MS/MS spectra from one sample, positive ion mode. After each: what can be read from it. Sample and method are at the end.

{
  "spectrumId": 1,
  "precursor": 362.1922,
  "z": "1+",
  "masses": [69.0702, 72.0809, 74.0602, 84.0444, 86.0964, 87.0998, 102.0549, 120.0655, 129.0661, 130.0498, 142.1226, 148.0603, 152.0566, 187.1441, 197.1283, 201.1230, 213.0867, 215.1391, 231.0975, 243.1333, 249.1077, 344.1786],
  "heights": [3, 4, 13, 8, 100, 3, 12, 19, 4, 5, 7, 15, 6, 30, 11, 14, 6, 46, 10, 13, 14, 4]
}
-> C15H28N3O7+; most likely C15H27N3O7 as [M+H]+. No structure assigned. Class: Polypeptides. (p = 1.00). RT = 30 s.
Possible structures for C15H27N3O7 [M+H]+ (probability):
Leu-Thr-Glu, CC(C)CC(N)C(=O)NC(C(=O)NC(CCC(=O)O)C(=O)O)C(C)O, p=0.12
Ile-Thr-Glu, CCC(C)C(N)C(=O)NC(C(=O)NC(CCC(=O)O)C(=O)O)C(C)O, p=0.09
other, p=0.79
Peaks:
72.0809: C4H10N+
74.0602: C3H8NO+
84.0444: C4H6NO+
86.0964: C5H12N+
102.0549: C4H8NO2+
120.0655: C4H10NO3+
129.0661: C5H9N2O2+
130.0498: C5H8NO3+
142.1226: C8H16NO+
148.0603: C5H10NO4+
187.1441: C9H19N2O2+
197.1283: C10H17N2O2+
201.1230: C9H17N2O3+
213.0867: C9H13N2O4+
215.1391: C10H19N2O3+
231.0975: C9H15N2O5+
243.1333: C11H19N2O4+
249.1077: C9H17N2O6+

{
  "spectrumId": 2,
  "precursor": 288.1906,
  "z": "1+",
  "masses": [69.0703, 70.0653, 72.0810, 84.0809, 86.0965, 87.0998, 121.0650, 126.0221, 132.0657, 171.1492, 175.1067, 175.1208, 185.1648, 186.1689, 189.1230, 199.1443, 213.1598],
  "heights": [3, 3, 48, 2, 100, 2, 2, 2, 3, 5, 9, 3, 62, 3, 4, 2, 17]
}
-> Level 3: related to the [M+H]+ ion of Leucylvaline, CC(C)CC(N)C(=O)NC(C(=O)O)C(C)C, with +C2H3NO (+57.0215 Da). (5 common, 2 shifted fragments) That gives C13H25N3O4 ([M+H]+). The scaffold is a hypothesis. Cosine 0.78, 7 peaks. RT = 32 s.
Peaks:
69.0703: C5H9+
70.0653: C4H8N+
72.0810: C4H10N+
86.0965: C5H12N+
175.1067: C7H15N2O3+
185.1648: C10H21N2O+
189.1230: C8H17N2O3+ (C5H9NO lost)

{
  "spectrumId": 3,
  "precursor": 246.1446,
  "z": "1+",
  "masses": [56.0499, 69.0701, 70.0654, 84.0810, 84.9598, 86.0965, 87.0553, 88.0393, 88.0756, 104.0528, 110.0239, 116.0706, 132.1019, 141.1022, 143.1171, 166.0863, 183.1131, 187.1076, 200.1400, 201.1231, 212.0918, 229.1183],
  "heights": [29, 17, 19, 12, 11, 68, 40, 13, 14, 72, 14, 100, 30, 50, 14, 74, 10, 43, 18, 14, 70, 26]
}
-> C10H20N3O4+; most likely C10H19N3O4 as [M+H]+. No structure assigned. Class: Carboxylic acids and derivatives. (p = 0.99). RT = 34 s.
Possible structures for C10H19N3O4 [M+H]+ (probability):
Asparaginyl-Isoleucine, CCC(C)C(NC(=O)C(N)CC(N)=O)C(=O)O, p=0.07
Asn-Leu, CC(C)CC(NC(=O)C(N)CC(N)=O)C(=O)O, p=0.05
other, p=0.88
Peaks:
56.0499: C3H6N+
69.0701: C5H9+
70.0654: C4H8N+
84.0810: C5H10N+
86.0965: C5H12N+
87.0553: C3H7N2O+
88.0393: C3H6NO2+
88.0756: C4H10NO+
110.0239: C5H4NO2+
116.0706: C5H10NO2+
132.1019: C6H14NO2+
141.1022: C7H13N2O+
143.1171: C7H15N2O+
166.0863: C9H12NO2+ (CH8N2O2 lost)
183.1131: C9H15N2O2+ (CH5NO2 lost)
187.1076: C8H15N2O3+ (C2H5NO lost)
200.1400: C9H18N3O2+ (CH2O2 lost)
201.1231: C9H17N2O3+ (CH3NO lost)
229.1183: C10H17N2O4+ (NH3 lost)

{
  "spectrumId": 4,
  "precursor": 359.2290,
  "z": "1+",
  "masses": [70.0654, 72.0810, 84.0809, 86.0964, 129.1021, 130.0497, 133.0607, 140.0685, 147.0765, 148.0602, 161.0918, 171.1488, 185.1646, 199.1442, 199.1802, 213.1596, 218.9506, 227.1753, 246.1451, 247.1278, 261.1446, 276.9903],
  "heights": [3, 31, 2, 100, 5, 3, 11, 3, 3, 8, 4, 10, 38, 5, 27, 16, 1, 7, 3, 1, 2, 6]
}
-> C16H31N4O5+; most likely C16H30N4O5 as [M+H]+. No structure assigned. Class: Polypeptides. (p = 0.96). RT = 36 s.
Peaks:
72.0810: C4H10N+
86.0964: C5H12N+
129.1021: C6H13N2O+
133.0607: C4H9N2O3+
148.0602: C5H10NO4+
161.0918: C6H13N2O3+
171.1488: C9H19N2O+
185.1646: C10H21N2O+
199.1442: C10H19N2O2+
199.1802: C11H23N2O+
213.1596: C11H21N2O2+
227.1753: C12H23N2O2+

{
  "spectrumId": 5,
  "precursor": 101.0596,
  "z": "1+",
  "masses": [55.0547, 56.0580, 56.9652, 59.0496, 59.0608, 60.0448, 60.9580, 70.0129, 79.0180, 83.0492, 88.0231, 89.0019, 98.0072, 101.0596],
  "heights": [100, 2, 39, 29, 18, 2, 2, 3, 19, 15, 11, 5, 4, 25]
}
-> The ion is C5H9O2+. Possibly formed in the source. (p = 0.97). RT = 36 s.
Peaks:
55.0547: C4H7+ (CH2O2 lost)
59.0496: C3H7O+ (C2H2O lost)
83.0492: C5H7O+ (H2O lost)
101.0596: C5H9O2+ precursor

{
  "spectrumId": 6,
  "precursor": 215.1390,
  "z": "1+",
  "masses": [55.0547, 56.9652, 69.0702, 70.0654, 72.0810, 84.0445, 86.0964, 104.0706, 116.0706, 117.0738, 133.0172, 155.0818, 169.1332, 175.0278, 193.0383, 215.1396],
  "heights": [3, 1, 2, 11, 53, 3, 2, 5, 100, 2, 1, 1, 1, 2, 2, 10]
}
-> [M+H]+, C10H18N2O3, CC(C)C(N)C(=O)N1CCCC1C(=O)O, Valylproline [level 2] No standard was run, so an isomer is possible. Compound class: Organic acids and derivatives > Carboxylic acids and derivatives. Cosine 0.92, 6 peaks. RT = 37 s.
Peaks:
55.0547: C4H7+
70.0654: C4H8N+ pyrrolinium (proline/pyrrolidine immonium)
72.0810: C4H10N+ valine immonium
84.0445: C4H6NO+
86.0964: C5H12N+
104.0706: C4H10NO2+
116.0706: C5H10NO2+ (C5H9NO lost)
215.1396: C10H19N2O3+ precursor

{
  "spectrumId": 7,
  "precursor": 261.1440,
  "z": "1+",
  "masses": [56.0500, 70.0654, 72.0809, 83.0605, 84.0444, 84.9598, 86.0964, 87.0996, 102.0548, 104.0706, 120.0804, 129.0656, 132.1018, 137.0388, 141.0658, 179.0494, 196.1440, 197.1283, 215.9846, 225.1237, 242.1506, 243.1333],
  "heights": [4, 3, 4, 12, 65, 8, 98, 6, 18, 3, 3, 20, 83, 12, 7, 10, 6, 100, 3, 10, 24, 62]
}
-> C11H21N2O5+; most likely C11H20N2O5 as [M+H]+. No structure assigned. Class: Carboxylic acids and derivatives. (p = 0.97). RT = 37 s.
Possible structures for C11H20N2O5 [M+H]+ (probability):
glutamylisoleucine, CCC(C)C(NC(=O)C(N)CCC(=O)O)C(=O)O, p=0.43
Glu-Leu, CC(C)CC(NC(=O)C(N)CCC(=O)O)C(=O)O, p=0.03
gamma-Glu-Ile, CCC(C)C(NC(=O)CCC(N)C(=O)O)C(=O)O, p=0.03
other, p=0.51
Peaks:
83.0605: C4H7N2+
84.0444: C4H6NO+
86.0964: C5H12N+
102.0548: C4H8NO2+
129.0656: C5H9N2O2+
132.1018: C6H14NO2+
141.0658: C6H9N2O2+
197.1283: C10H17N2O2+ (CH2O2 + H2O lost)
225.1237: C11H17N2O3+ (2 H2O lost)
243.1333: C11H19N2O4+ (H2O lost)

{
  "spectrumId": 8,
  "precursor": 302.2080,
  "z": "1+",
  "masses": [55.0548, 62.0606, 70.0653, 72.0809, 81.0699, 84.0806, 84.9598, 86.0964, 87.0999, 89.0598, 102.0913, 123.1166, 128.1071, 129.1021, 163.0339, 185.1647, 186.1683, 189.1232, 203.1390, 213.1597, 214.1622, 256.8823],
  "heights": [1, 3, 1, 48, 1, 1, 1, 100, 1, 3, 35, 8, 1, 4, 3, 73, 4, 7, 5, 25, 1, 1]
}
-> Best ion formula, uncertain: C14H28N3O4+. (p = 0.63). RT = 38 s.
Possible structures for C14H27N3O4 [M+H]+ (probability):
Leu-Val-Ala, CC(C)CC(N)C(=O)NC(C(=O)NC(C)C(=O)O)C(C)C, p=0.09
Leu-Ala-Val, CC(C)CC(N)C(=O)NC(C)C(=O)NC(C(=O)O)C(C)C, p=0.08
Ile-Val-Ala, CCC(C)C(N)C(=O)NC(C(=O)NC(C)C(=O)O)C(C)C, p=0.06
Val-Leu-Ala, CC(C)CC(NC(=O)C(N)C(C)C)C(=O)NC(C)C(=O)O, p=0.06
Val-Ile-Ala, CCC(C)C(NC(=O)C(N)C(C)C)C(=O)NC(C)C(=O)O, p=0.06
other, p=0.65
Peaks:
72.0809: C4H10N+
86.0964: C5H12N+
102.0913: C5H12NO+
123.1166: C9H15+
185.1647: C10H21N2O+
189.1232: C8H17N2O3+
203.1390: C9H19N2O3+ (C5H9NO lost)
213.1597: C11H21N2O2+ (C3H7NO2 lost)

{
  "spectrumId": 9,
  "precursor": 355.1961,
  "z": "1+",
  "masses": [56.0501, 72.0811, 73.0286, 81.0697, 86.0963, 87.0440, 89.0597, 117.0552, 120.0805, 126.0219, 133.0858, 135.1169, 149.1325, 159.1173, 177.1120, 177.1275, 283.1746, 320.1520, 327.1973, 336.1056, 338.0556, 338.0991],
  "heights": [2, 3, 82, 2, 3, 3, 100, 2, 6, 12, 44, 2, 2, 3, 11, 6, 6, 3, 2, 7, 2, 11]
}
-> C15H31O9+; most likely C15H30O9 as [M+H]+. No structure assigned. Class: Carboxylic acids and derivatives. (p = 0.96). RT = 38 s.
Possible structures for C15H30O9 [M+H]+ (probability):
O=COCCOCCOCCOCCOCCOCCOCCO (in silico), p=0.22
other, p=0.78
Peaks:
73.0286: C3H5O2+
89.0597: C4H9O2+
133.0858: C6H13O3+
177.1120: C8H17O4+
177.1275: C12H17O+
283.1746: C12H27O7+ (C3H4O2 lost)

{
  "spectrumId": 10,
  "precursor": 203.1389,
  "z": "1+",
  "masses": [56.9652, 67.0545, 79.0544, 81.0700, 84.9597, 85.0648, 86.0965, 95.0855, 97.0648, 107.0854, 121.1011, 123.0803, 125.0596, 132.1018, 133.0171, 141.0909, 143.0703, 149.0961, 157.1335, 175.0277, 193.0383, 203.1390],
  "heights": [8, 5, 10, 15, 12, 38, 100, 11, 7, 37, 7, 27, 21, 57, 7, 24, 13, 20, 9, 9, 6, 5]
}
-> C9H19N2O3+; most likely C9H18N2O3 as [M+H]+. No structure assigned. Class: Carboxylic acids and derivatives. (p = 0.99). RT = 39 s.
Possible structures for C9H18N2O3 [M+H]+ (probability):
Ala-Ile, CCC(C)C(NC(=O)C(C)N)C(=O)O, p=0.07
Ala-Leu, CC(C)CC(NC(=O)C(C)N)C(=O)O, p=0.06
other, p=0.87
Peaks:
67.0545: C5H7+
79.0544: C6H7+
81.0700: C6H9+
85.0648: C5H9O+
86.0965: C5H12N+
95.0855: C7H11+
97.0648: C6H9O+
107.0854: C8H11+ (CH8N2O3 lost)
123.0803: C8H11O+ (CH8N2O2 lost)
125.0596: C7H9O2+ (C2H10N2O lost)
132.1018: C6H14NO2+ (C3H5NO lost)
141.0909: C8H13O2+ (CH6N2O lost)
143.0703: C7H11O3+ (C2H8N2 lost)
157.1335: C8H17N2O+ (CH2O2 lost)
203.1390: C9H19N2O3+ precursor

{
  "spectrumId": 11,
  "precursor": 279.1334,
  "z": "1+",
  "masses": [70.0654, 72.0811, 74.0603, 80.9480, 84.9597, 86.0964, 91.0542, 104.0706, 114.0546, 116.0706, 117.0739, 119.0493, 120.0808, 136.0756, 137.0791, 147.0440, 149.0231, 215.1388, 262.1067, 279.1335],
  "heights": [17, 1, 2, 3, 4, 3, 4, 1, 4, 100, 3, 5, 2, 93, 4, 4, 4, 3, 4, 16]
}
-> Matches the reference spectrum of tyrosyl-proline. Formula C14H18N2O4, ion [M+H]+, structure NC(Cc1ccc(O)cc1)C(=O)N1CCCC1C(=O)O. A positional isomer or stereoisomer could give the same spectrum. Belongs to Organic acids and derivatives > Carboxylic acids and derivatives. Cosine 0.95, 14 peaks. RT = 41 s.
Peaks:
70.0654: C4H8N+ pyrrolinium (proline/pyrrolidine immonium)
72.0811: C4H10N+
86.0964: C5H12N+
91.0542: C7H7+ benzyl/tropylium
114.0546: C5H8NO2+
116.0706: C5H10NO2+
119.0493: C8H7O+
120.0808: C8H10N+ phenylalanine immonium
136.0756: C8H10NO+ tyrosine immonium
147.0440: C9H7O2+
149.0231: C8H5O3+
262.1067: C14H16NO4+ (NH3 lost)
279.1335: C14H19N2O4+ precursor

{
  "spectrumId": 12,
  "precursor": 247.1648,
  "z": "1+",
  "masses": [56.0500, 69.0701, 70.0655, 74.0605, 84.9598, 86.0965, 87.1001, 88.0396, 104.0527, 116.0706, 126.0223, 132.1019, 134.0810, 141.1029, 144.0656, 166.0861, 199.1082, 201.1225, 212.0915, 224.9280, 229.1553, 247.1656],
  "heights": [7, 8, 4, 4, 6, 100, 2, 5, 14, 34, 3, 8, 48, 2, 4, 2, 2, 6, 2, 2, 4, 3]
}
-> C11H23N2O4+; most likely C11H22N2O4 as [M+H]+. No structure assigned. Class: Carboxylic acids and derivatives. (p = 0.97). RT = 43 s.
Peaks:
56.0500: C3H6N+
69.0701: C5H9+
70.0655: C4H8N+
86.0965: C5H12N+
88.0396: C3H6NO2+
116.0706: C5H10NO2+
132.1019: C6H14NO2+
134.0810: C5H12NO3+
201.1225: C9H17N2O3+ (C2H6O lost)
229.1553: C11H21N2O3+ (H2O lost)
247.1656: C11H23N2O4+ precursor

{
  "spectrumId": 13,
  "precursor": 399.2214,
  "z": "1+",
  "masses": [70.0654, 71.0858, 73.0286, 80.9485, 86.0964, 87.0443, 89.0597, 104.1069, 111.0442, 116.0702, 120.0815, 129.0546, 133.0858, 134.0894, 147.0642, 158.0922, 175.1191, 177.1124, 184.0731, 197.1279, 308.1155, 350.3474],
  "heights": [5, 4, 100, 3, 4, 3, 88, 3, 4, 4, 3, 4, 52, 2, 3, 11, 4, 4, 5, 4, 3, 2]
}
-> C17H35O10+; most likely C17H34O10 as [M+H]+. No structure assigned. (p = 0.91). RT = 45 s.
Possible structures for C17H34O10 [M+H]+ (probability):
O=COCCOCCOCCOCCOCCOCCOCCOCCO (in silico), p=0.17
O=C(O)CCOCCOCCOCCOCCOCCOCCOCCO, p=0.15
other, p=0.68
Peaks:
73.0286: C3H5O2+
89.0597: C4H9O2+
111.0442: C6H7O2+
129.0546: C6H9O3+
133.0858: C6H13O3+
177.1124: C8H17O4+

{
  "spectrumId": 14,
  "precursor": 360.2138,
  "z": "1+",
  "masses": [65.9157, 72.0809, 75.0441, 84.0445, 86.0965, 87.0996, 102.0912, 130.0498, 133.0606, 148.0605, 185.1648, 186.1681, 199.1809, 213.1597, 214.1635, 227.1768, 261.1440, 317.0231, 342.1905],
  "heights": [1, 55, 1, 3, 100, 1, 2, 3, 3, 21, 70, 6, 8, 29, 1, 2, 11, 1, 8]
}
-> C16H30N3O6+; most likely C16H29N3O6 as [M+H]+. No structure assigned. Class: Polypeptides. (p = 0.96). RT = 47 s.
Possible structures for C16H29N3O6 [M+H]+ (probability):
Ile-Val-Glu, CCC(C)C(N)C(=O)NC(C(=O)NC(CCC(=O)O)C(=O)O)C(C)C, p=0.48
Leu-Val-Glu, CC(C)CC(N)C(=O)NC(C(=O)NC(CCC(=O)O)C(=O)O)C(C)C, p=0.06
Val-Ile-Glu, CCC(C)C(NC(=O)C(N)C(C)C)C(=O)NC(CCC(=O)O)C(=O)O, p=0.04
other, p=0.42
Peaks:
72.0809: C4H10N+
86.0965: C5H12N+
148.0605: C5H10NO4+
185.1648: C10H21N2O+
199.1809: C11H23N2O+
213.1597: C11H21N2O2+
261.1440: C11H21N2O5+ (C5H9NO lost)

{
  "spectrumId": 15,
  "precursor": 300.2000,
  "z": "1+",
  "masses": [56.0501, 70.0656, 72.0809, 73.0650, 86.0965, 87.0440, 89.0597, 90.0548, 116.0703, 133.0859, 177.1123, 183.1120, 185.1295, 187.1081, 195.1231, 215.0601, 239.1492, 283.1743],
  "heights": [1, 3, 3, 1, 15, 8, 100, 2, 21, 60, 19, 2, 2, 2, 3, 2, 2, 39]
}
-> The ion is C12H30NO7+. Class: Organooxygen compounds. (p = 1.00). RT = 52 s.
Peaks:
87.0440: C4H7O2+
89.0597: C4H9O2+
133.0859: C6H13O3+
283.1743: C12H27O7+ (NH3 lost)

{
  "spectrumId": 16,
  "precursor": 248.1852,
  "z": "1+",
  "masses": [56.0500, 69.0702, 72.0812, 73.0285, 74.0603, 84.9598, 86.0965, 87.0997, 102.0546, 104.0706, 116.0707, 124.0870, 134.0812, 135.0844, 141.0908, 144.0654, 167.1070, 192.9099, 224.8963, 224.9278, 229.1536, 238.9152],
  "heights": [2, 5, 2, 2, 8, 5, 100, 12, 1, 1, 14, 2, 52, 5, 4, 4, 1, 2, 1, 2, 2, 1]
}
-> The ion is C12H26NO4+. (p = 0.93). RT = 54 s.
Peaks:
69.0702: C5H9+
74.0603: C3H8NO+
86.0965: C5H12N+
116.0707: C5H10NO2+
134.0812: C5H12NO3+

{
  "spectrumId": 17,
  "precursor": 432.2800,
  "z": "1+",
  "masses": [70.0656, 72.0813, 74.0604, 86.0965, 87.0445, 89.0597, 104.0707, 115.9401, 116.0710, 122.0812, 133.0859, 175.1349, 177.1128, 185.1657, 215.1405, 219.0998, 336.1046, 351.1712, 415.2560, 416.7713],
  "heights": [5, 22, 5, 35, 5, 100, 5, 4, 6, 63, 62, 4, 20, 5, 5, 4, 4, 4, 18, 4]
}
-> The ion is C18H42NO10+. Class: Organooxygen compounds. (p = 1.00). RT = 55 s.
Peaks:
87.0445: C4H7O2+
89.0597: C4H9O2+
133.0859: C6H13O3+
177.1128: C8H17O4+

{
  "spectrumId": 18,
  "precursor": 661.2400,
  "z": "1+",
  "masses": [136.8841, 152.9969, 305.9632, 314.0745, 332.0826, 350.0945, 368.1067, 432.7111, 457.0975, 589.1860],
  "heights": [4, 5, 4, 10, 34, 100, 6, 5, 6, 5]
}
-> Unassigned. RT = 60 s

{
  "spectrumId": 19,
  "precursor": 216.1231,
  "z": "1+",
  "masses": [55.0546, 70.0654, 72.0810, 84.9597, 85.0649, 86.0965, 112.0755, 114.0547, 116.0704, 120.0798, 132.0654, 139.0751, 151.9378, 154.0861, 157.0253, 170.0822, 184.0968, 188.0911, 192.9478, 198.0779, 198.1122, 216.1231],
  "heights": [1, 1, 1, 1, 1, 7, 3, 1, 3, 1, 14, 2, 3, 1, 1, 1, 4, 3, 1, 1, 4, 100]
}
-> C10H18NO4+; most likely C10H17NO4 as [M+H]+. No structure assigned. (p = 0.82). RT = 61 s.
Peaks:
55.0546: C4H7+
70.0654: C4H8N+
72.0810: C4H10N+
85.0649: C5H9O+
86.0965: C5H12N+
112.0755: C6H10NO+
114.0547: C5H8NO2+
116.0704: C5H10NO2+
120.0798: C8H10N+ (C2H8O4 lost)
132.0654: C5H10NO3+ (C5H8O lost)
139.0751: C8H11O2+ (C2H7NO2 lost)
154.0861: C8H12NO2+ (C2H6O2 lost)
184.0968: C9H14NO3+ (CH4O lost)
188.0911: C8H14NO4+ (C2H4 lost)
198.1122: C10H16NO3+ (H2O lost)
216.1231: C10H18NO4+ precursor

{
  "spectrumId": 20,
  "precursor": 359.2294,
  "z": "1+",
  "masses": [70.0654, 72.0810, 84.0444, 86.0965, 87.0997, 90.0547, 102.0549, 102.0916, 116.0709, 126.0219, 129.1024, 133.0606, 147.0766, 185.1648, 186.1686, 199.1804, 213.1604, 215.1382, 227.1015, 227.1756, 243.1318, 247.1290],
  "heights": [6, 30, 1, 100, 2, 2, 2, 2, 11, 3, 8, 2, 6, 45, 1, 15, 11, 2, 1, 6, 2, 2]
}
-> C16H31N4O5+; most likely C16H30N4O5 as [M+H]+. No structure assigned. Class: Polypeptides. (p = 0.97). RT = 65 s.
Peaks:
70.0654: C4H8N+
72.0810: C4H10N+
86.0965: C5H12N+
116.0709: C5H10NO2+
129.1024: C6H13N2O+
147.0766: C5H11N2O3+
185.1648: C10H21N2O+
199.1804: C11H23N2O+
213.1604: C11H21N2O2+
227.1756: C12H23N2O2+

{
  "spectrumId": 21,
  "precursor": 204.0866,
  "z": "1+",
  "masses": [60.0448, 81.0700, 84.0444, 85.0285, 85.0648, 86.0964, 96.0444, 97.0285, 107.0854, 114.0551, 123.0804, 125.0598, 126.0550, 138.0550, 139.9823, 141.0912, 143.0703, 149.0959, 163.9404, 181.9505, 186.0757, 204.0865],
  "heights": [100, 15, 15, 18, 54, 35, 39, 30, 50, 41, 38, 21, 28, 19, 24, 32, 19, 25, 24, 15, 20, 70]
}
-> The ion is C8H14NO5+. (p = 1.00). RT = 75 s.
Peaks:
60.0448: C2H6NO+
81.0700: C6H9+
84.0444: C4H6NO+
85.0285: C4H5O2+
85.0648: C5H9O+
86.0964: C5H12N+
96.0444: C5H6NO+
97.0285: C5H5O2+
114.0551: C5H8NO2+ (C3H6O3 lost)
125.0598: C7H9O2+ (CH5NO3 lost)
126.0550: C6H8NO2+ (C2H6O3 lost)
138.0550: C7H8NO2+ (CH6O3 lost)
143.0703: C7H11O3+ (CH3NO2 lost)
186.0757: C8H12NO4+ (H2O lost)
204.0865: C8H14NO5+ precursor

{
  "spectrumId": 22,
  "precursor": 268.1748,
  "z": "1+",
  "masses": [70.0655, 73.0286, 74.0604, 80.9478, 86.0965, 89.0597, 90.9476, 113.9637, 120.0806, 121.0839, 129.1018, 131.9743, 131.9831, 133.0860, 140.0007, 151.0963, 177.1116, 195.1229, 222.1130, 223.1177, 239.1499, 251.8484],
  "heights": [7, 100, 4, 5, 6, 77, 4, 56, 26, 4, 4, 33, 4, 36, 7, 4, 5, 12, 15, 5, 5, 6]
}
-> The ion is C11H26NO6+. (p = 1.00). RT = 78 s.
Peaks:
73.0286: C3H5O2+
89.0597: C4H9O2+
133.0860: C6H13O3+
177.1116: C8H17O4+ (C3H9NO2 lost)
195.1229: C8H19O5+ (C3H7NO lost)
239.1499: C10H23O6+ (CH3N lost)

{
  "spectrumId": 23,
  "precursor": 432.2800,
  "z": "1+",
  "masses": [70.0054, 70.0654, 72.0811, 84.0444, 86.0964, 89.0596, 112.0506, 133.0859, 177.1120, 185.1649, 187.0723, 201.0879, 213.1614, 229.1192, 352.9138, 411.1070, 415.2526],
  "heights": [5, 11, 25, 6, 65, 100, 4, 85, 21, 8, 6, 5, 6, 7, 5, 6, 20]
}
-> The ion is C18H42NO10+. Class: Organooxygen compounds. (p = 1.00). RT = 81 s.
Peaks:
89.0596: C4H9O2+
133.0859: C6H13O3+
177.1120: C8H17O4+
415.2526: C18H39O10+ (NH3 lost)

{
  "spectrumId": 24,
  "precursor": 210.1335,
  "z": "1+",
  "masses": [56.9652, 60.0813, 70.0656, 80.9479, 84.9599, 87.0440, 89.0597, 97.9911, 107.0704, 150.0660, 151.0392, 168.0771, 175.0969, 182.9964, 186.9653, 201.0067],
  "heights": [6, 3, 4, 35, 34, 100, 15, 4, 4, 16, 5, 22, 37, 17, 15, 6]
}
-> C8H20NO5+; most likely C8H16O5 as [M+NH4]+. No structure assigned. (p = 0.96). RT = 82 s.
Possible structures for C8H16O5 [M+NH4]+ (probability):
2-[2-[2-(2-hydroxyethoxy)ethoxy]ethoxy]acetaldehyde, O=CCOCCOCCOCCO, p=0.09
2-(2-hydroxyethoxy)ethyl 4-hydroxybutanoate, O=C(CCCO)OCCOCCO, p=0.09
other, p=0.82
Peaks:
87.0440: C4H7O2+
89.0597: C4H9O2+
175.0969: C8H15O4+ (H2O + NH3 lost)

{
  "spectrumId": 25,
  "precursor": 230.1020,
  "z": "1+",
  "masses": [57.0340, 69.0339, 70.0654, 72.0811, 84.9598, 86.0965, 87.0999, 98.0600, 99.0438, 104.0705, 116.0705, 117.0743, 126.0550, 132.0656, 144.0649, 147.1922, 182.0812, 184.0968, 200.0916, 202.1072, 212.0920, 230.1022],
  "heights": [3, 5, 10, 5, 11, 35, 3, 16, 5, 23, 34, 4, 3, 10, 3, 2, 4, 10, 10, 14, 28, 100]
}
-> The ion is C10H16NO5+. (p = 0.99). RT = 83 s.
Peaks:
57.0340: C3H5O+
69.0339: C4H5O+
70.0654: C4H8N+
72.0811: C4H10N+
86.0965: C5H12N+
98.0600: C5H8NO+
99.0438: C5H7O2+
104.0705: C4H10NO2+
116.0705: C5H10NO2+
126.0550: C6H8NO2+
132.0656: C5H10NO3+ (C5H6O2 lost)
144.0649: C6H10NO3+ (C4H6O2 lost)
182.0812: C9H12NO3+ (CH4O2 lost)
184.0968: C9H14NO3+ (CH2O2 lost)
200.0916: C9H14NO4+ (CH2O lost)
202.1072: C9H16NO4+ (CO lost)
212.0920: C10H14NO4+ (H2O lost)
230.1022: C10H16NO5+ precursor

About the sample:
Source given for the study: environmental samples
Mass spectrometer: Q Exactive
Preparation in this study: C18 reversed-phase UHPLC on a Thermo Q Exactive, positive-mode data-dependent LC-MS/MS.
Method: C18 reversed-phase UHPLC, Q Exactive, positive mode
Project: EMP 500 Metabolomics
